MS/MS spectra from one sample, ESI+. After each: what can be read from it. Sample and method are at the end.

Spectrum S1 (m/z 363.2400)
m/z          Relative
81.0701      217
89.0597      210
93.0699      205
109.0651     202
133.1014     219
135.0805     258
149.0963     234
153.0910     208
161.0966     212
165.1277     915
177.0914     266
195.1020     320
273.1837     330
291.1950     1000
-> Ion C18H35O7+, likely [M+H]+ of C18H34O7; structure open. Confidence 0.97. Retention time: 2.4 min.

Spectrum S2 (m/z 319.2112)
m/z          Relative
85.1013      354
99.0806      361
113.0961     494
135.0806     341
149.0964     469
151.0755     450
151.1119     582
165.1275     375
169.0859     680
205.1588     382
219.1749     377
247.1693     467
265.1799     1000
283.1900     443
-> Ion C16H31O6+, likely [M+H]+ of C16H30O6; structure open. Confidence 0.99. Retention time: 2.6 min.

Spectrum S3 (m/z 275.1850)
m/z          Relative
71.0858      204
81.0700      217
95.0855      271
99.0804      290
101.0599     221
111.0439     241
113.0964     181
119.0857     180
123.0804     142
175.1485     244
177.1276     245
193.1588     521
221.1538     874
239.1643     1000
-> Ion C14H27O5+, likely [M+H]+ of C14H26O5; structure open. Confidence 0.97. Retention time: 2.7 min.

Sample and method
Source given for the study: environmental samples
Acquired on: Q Exactive
Preparation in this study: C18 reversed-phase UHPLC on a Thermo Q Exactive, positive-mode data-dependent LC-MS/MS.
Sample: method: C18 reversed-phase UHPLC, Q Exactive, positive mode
Title: EMP 500 Metabolomics
Tags: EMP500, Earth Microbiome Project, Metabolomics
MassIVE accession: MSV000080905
